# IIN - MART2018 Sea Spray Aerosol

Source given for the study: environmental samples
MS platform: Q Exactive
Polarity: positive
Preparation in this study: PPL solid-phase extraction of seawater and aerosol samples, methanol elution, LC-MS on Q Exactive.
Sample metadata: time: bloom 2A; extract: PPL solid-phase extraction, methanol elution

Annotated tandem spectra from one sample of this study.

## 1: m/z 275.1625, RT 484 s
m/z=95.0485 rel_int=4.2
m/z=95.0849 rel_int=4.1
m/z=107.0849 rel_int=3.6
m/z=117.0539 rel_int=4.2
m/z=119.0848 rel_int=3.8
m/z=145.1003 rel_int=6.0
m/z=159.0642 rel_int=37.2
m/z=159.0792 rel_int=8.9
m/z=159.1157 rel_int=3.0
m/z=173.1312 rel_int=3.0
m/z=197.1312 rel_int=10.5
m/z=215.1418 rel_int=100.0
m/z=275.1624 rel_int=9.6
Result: Fragment formulas: 215.1418 C15H19O+, 197.1312 C15H17+. Composition C17H23O3+; not identified further.

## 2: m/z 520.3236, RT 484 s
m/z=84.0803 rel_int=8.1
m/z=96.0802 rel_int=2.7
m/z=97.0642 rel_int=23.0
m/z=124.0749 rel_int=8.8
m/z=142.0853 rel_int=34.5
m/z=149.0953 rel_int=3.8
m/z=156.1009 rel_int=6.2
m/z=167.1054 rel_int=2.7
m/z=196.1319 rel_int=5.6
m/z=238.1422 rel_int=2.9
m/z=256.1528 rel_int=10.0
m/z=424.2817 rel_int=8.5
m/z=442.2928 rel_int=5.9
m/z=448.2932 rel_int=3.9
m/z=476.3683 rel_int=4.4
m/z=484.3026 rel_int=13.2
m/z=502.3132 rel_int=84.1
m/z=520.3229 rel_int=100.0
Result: Assigned ions: 502.3132 C29H44NO6+, 142.0853 C7H12NO2+, 97.0642 C6H9O+. Composition C29H46NO7+; not identified further.

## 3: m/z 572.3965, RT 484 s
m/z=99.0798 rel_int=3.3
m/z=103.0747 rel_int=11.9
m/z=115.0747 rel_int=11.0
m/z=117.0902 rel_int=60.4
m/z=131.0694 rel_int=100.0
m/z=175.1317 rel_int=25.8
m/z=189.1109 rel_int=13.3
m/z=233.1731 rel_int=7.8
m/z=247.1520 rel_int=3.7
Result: Peaks explained: 175.1317 C9H19O3+, 131.0694 C6H11O3+, 117.0902 C6H13O2+. C27H58NO11+; most likely C27H54O11 as [M+NH4]+. No structure assigned. Likely class: Organooxygen compounds.
Chance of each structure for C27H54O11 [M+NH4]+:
CC(O)COC(C)COC(C)COC(C)COC(C)COC(C)COC(C)COC(C)COC(C)C(=O)O (in silico) (0.21)
CC(O)COC(C)COC(C)COC(C)C(=O)OC(C)COC(C)COC(C)COC(C)COC(C)CO (0.06)
CC(O)COC(C)COC(C)COC(C)COC(C)COC(C)COC(C)COC(C)COCCC(=O)O (0.04)
not listed (0.69)

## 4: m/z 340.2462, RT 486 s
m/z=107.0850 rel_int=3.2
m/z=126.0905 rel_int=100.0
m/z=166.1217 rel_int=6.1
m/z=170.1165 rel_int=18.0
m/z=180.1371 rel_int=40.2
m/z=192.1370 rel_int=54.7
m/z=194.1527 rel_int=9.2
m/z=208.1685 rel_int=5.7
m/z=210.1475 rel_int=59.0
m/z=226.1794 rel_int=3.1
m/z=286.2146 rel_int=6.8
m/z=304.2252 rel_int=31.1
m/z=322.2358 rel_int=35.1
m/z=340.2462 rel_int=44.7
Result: Peaks explained: 322.2358 C19H32NO3+, 304.2252 C19H30NO2+, 210.1475 C12H20NO2+, 192.1370 C12H18NO+, 180.1371 C11H18NO+, 126.0905 C7H12NO+. C19H34NO4+; most likely C19H33NO4 as [M+H]+. No structure assigned.

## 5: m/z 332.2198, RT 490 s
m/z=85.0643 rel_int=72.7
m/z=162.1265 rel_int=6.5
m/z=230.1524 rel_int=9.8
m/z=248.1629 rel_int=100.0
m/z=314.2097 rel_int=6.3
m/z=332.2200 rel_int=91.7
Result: Assigned ions: 248.1629 C15H22NO2+, 230.1524 C15H20NO+, 162.1265 C11H16N+, 85.0643 C5H9O+. Composition C20H30NO3+; not identified further.

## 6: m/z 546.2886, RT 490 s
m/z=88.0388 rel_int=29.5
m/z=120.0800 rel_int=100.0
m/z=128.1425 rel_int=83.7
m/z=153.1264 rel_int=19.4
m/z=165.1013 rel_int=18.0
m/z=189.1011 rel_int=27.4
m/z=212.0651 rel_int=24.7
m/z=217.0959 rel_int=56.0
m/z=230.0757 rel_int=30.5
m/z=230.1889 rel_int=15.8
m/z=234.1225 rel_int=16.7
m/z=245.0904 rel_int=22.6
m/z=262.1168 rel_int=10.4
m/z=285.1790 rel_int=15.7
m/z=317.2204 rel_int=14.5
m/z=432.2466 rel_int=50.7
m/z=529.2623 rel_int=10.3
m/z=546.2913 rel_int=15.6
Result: Peaks explained: 217.0959 C12H13N2O2+, 128.1425 C8H18N+, 120.0800 C8H10N+. C27H40N5O7+; most likely C27H39N5O7 as [M+H]+. No structure assigned.

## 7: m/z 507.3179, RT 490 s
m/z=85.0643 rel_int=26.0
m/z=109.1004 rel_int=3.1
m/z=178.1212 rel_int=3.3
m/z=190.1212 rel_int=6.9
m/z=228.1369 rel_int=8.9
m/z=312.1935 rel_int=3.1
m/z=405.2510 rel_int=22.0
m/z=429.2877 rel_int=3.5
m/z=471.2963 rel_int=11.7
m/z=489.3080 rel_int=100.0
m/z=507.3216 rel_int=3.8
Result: Assigned ions: 489.3080 C31H41N2O3+, 405.2510 C26H33N2O2+, 85.0643 C5H9O+. C31H43N2O4+; most likely C31H42N2O4 as [M+H]+. No structure assigned.

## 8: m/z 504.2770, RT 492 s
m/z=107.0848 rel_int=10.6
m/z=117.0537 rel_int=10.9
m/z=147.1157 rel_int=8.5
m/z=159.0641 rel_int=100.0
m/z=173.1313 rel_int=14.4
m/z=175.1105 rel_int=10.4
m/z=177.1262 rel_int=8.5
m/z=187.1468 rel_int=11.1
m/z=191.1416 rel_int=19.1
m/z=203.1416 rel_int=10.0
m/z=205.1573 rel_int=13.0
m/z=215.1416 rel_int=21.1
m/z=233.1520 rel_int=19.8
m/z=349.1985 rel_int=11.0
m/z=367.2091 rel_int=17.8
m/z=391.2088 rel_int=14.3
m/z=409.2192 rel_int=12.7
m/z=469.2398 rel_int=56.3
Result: Fragment formulas: 469.2398 C24H37O9+, 159.0641 C7H11O4+. C24H42NO10+; most likely C24H38O10 as [M+NH4]+. No structure assigned.

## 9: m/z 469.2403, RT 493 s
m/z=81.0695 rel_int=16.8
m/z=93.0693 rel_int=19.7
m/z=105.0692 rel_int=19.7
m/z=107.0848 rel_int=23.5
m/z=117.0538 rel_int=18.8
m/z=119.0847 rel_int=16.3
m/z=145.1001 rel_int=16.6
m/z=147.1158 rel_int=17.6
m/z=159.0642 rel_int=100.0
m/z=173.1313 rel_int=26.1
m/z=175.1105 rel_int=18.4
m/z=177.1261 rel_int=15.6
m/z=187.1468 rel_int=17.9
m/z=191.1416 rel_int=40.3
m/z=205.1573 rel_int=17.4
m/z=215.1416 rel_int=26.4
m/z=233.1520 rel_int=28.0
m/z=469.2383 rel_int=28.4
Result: Composition C24H37O9+; not identified further.

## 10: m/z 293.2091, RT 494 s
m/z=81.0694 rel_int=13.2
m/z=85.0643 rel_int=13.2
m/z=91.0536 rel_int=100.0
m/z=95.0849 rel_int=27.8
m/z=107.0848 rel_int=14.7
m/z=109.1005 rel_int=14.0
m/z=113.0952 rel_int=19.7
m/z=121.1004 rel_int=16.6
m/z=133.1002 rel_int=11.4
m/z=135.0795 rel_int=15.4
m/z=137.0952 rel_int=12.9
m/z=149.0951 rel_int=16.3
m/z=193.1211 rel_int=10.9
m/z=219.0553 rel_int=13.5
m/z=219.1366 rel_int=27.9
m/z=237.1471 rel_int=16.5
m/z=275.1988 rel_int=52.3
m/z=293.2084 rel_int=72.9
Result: Peaks explained: 275.1988 C18H27O2+, 219.1366 C14H19O2+, 95.0849 C7H11+, 91.0536 C7H7+. Composition C18H29O3+; not identified further.

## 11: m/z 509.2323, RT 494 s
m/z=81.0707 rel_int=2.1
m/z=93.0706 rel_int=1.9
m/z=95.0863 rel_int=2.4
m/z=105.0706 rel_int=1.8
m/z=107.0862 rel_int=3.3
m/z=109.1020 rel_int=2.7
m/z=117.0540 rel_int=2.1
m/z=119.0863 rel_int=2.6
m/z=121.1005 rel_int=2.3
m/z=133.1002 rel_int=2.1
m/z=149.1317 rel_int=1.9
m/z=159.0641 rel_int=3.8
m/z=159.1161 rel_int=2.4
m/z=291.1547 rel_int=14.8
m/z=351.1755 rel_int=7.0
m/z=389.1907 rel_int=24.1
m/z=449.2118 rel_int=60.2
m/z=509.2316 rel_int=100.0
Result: Fragments: 449.2118 C22H34NaO8+, 389.1907 C20H30NaO6+. C24H38NaO10+; most likely C24H38O10 as [M+Na]+. No structure assigned.

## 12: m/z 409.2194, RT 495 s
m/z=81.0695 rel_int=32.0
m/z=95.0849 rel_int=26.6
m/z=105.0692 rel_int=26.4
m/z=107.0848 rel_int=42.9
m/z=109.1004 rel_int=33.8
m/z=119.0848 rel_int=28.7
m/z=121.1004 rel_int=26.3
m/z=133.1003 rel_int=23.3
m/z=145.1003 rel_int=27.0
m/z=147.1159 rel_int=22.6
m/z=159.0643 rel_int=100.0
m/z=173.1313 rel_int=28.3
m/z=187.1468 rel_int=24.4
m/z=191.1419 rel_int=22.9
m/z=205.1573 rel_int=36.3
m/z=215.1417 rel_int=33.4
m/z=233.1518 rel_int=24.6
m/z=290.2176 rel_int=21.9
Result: Main product ions: 159.0643 C7H11O4+, 107.0848 C8H11+. Composition C22H33O7+; not identified further.

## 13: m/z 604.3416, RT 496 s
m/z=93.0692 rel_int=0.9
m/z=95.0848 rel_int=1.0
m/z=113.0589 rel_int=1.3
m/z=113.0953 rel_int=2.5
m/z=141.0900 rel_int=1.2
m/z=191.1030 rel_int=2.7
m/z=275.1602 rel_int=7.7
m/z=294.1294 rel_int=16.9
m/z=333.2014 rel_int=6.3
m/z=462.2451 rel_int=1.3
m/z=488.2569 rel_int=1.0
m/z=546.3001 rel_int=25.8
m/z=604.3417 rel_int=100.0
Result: Composition C31H51NNaO9+; not identified further. This ion alone may not settle the call.

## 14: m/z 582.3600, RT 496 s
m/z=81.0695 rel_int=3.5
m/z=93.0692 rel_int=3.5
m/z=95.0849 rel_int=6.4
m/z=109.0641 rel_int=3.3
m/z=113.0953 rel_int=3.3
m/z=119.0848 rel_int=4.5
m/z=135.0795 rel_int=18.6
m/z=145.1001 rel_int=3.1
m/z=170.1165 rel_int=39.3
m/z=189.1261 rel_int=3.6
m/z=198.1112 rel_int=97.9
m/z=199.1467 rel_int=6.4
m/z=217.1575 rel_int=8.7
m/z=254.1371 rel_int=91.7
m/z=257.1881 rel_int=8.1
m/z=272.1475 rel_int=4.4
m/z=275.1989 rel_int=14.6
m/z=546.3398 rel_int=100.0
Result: Fragments: 546.3398 C31H48NO7+, 275.1989 C18H27O2+, 254.1371 C13H20NO4+, 198.1112 C10H16NO3+, 170.1165 C9H16NO2+, 135.0795 C9H11O+. Composition C31H52NO9+; not identified further.

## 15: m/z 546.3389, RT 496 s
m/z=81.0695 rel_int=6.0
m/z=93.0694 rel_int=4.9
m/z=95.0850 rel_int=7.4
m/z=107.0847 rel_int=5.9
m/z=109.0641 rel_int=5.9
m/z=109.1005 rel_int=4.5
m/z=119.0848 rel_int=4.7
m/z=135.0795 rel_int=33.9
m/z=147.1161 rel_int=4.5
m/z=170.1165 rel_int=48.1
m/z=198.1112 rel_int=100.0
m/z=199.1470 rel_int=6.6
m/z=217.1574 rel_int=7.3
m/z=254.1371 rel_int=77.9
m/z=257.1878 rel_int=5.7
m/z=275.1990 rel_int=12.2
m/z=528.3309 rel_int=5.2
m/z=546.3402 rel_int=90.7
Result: Main product ions: 254.1371 C13H20NO4+, 198.1112 C10H16NO3+, 170.1165 C9H16NO2+, 135.0795 C9H11O+. Formula only (level 4): ion C31H48NO7+; adduct uncertain. May be an in-source fragment of 14.

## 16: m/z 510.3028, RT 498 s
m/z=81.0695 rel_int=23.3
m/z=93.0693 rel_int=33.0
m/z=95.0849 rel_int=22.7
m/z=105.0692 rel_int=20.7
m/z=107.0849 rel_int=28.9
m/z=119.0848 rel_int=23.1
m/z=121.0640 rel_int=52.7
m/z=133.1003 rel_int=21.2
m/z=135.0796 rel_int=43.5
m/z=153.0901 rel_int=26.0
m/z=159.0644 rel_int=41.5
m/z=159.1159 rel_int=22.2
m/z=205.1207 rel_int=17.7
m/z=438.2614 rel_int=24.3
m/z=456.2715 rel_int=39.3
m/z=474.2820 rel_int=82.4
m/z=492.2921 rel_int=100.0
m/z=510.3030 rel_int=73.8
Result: Assigned ions: 492.2921 C27H42NO7+, 474.2820 C27H40NO6+. Composition C27H44NO8+; not identified further.

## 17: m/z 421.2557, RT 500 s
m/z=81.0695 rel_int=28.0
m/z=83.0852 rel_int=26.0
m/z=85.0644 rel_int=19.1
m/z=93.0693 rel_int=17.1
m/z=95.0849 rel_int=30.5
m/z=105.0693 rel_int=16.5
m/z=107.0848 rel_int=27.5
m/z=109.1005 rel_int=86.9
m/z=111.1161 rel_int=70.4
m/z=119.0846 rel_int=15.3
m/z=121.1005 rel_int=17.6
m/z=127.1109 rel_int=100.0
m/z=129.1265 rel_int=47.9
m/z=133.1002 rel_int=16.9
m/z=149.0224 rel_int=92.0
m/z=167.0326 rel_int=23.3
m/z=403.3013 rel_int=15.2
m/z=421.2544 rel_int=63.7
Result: Fragments: 149.0224 C8H5O3+, 129.1265 C8H17O+, 127.1109 C8H15O+, 111.1161 C8H15+, 109.1005 C8H13+, 95.0849 C7H11+. Composition C24H37O6+; not identified further.

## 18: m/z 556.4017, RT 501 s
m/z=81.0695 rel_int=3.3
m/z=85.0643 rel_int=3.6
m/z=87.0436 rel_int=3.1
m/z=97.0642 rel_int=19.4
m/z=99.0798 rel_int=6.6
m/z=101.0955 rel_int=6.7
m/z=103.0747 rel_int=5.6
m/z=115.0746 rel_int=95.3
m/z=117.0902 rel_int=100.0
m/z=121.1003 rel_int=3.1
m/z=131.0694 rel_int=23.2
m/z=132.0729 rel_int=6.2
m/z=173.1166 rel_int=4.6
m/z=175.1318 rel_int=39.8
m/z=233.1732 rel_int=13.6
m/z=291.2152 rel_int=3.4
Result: Fragments: 117.0902 C6H13O2+, 115.0746 C6H11O2+. C27H58NO10+; most likely C27H54O10 as [M+NH4]+. No structure assigned.

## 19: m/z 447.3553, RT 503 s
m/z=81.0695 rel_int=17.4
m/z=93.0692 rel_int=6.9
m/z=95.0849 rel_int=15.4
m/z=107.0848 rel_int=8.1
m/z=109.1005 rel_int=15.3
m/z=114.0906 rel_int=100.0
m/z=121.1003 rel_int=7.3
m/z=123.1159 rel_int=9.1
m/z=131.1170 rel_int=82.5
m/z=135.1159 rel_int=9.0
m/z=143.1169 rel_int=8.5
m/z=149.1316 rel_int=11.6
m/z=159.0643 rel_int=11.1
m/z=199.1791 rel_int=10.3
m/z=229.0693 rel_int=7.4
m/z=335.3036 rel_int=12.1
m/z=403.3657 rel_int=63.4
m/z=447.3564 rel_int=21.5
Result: Fragment formulas: 403.3657 C26H47N2O+, 131.1170 C6H15N2O+, 114.0906 C6H12NO+, 81.0695 C6H9+. C27H47N2O3+; most likely C27H46N2O3 as [M+H]+. No structure assigned. Likely class: Prenol lipids.

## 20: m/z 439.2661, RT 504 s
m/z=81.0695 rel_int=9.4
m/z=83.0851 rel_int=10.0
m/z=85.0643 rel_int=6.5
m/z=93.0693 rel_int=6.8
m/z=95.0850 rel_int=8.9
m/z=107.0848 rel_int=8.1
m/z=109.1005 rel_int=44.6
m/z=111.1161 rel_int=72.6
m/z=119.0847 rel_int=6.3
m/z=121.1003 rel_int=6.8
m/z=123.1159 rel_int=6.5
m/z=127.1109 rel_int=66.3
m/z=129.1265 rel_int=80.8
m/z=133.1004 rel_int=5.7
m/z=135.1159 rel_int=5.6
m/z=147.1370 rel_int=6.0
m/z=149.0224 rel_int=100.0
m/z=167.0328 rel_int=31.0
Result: Fragments: 149.0224 C8H5O3+, 129.1265 C8H17O+, 127.1109 C8H15O+, 111.1161 C8H15+. C24H39O7+; most likely C24H38O7 as [M+H]+. No structure assigned.

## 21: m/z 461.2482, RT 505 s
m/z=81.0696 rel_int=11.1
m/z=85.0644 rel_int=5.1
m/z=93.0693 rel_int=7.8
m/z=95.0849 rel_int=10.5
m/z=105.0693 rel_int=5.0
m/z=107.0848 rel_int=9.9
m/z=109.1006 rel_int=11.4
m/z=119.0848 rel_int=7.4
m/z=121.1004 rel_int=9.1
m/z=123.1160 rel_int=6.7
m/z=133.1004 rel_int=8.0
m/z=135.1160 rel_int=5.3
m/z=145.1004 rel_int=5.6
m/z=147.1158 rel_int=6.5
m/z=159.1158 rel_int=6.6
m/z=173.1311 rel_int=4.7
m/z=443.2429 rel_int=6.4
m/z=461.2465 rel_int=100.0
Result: Fragments: 109.1006 C8H13+, 95.0849 C7H11+, 81.0696 C6H9+. C24H38NaO7+; most likely C24H38O7 as [M+Na]+. No structure assigned.

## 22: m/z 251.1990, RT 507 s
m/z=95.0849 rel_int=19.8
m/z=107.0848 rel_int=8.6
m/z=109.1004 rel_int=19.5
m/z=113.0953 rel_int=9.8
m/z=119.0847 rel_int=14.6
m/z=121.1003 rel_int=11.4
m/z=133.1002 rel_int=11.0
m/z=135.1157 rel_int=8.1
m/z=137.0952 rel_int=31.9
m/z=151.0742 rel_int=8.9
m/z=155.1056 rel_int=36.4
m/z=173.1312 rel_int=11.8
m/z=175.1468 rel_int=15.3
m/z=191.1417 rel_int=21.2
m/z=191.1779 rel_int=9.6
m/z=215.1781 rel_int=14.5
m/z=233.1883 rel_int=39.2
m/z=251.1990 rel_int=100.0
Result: Peaks explained: 233.1883 C16H25O+, 155.1056 C9H15O2+. Composition C16H27O2+; not identified further.

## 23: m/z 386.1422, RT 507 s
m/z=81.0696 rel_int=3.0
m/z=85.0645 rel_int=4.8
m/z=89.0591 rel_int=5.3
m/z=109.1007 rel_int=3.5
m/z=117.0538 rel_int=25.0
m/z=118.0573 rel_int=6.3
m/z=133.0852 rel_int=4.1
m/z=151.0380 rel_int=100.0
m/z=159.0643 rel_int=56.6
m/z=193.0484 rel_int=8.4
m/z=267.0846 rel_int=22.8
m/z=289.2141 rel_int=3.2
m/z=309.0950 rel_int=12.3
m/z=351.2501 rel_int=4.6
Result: Fragment formulas: 159.0643 C7H11O4+, 151.0380 C8H7O3+. C17H24NO9+; most likely C17H20O9 as [M+NH4]+. No structure assigned.

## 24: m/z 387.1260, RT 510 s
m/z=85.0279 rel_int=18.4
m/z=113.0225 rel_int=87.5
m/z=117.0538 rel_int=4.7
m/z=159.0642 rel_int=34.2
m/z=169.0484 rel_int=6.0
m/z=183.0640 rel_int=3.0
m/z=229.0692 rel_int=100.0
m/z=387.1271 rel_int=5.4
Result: Fragment formulas: 229.0692 C10H13O6+, 159.0642 C7H11O4+, 113.0225 C5H5O3+, 85.0279 C4H5O2+. Ion formula probably C17H23O10+.

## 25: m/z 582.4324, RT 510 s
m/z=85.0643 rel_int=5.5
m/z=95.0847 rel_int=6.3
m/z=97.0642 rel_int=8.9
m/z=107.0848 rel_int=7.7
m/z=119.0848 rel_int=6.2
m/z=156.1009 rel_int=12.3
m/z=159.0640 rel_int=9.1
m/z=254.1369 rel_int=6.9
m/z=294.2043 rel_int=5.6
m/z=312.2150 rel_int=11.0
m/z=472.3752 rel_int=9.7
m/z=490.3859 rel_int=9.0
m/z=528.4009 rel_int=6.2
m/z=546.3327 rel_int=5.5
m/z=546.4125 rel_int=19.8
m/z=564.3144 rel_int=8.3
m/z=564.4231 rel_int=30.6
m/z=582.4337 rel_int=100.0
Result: Composition C33H60NO7+; not identified further.

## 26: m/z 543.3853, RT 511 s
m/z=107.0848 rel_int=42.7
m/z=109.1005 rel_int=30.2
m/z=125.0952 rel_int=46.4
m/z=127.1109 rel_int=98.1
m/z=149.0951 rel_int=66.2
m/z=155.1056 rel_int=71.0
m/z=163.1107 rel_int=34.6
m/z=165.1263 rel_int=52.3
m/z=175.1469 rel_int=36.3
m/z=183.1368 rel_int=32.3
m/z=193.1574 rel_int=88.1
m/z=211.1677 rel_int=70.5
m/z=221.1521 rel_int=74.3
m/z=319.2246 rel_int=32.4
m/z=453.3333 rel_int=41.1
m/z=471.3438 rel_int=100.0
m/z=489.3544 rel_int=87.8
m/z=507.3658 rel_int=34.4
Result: Assigned ions: 471.3438 C30H47O4+, 193.1574 C13H21O+, 127.1109 C8H15O+. C30H55O8+; most likely C30H54O8 as [M+H]+. No structure assigned. Likely class: Prenol lipids.

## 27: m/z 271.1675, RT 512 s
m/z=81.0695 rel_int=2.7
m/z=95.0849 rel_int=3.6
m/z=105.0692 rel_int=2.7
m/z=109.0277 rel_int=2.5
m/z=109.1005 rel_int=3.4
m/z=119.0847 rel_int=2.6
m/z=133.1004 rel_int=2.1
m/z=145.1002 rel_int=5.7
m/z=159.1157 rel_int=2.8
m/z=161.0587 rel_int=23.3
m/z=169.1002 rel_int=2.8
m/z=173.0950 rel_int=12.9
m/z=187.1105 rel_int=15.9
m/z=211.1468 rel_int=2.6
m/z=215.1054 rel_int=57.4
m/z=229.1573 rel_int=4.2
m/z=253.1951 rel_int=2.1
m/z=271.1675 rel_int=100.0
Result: Peaks explained: 229.1573 C16H21O+, 215.1054 C14H15O2+, 187.1105 C13H15O+, 173.0950 C12H13O+, 161.0587 C10H9O2+, 145.1002 C11H13+. Composition C18H23O2+; not identified further.

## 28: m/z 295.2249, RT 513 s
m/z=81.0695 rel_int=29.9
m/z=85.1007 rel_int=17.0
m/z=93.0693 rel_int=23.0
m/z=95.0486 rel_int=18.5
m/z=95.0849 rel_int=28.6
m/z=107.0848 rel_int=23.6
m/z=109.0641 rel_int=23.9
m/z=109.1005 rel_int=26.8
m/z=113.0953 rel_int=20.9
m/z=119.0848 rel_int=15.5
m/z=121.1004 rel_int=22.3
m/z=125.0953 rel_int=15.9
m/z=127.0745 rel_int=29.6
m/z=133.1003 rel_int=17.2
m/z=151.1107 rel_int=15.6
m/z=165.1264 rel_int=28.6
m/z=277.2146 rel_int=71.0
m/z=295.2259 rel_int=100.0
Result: Peaks explained: 277.2146 C18H29O2+, 81.0695 C6H9+. Composition C18H31O3+; not identified further.

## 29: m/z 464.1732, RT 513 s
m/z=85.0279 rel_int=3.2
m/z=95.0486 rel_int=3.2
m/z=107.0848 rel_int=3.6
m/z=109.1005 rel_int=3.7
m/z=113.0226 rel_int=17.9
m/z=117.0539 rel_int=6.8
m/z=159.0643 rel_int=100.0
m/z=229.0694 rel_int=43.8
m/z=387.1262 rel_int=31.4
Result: Peaks explained: 387.1262 C17H23O10+, 229.0694 C10H13O6+, 159.0643 C7H11O4+, 117.0539 C5H9O3+, 113.0226 C5H5O3+. C19H30NO12+; most likely C19H26O12 as [M+NH4]+. No structure assigned.
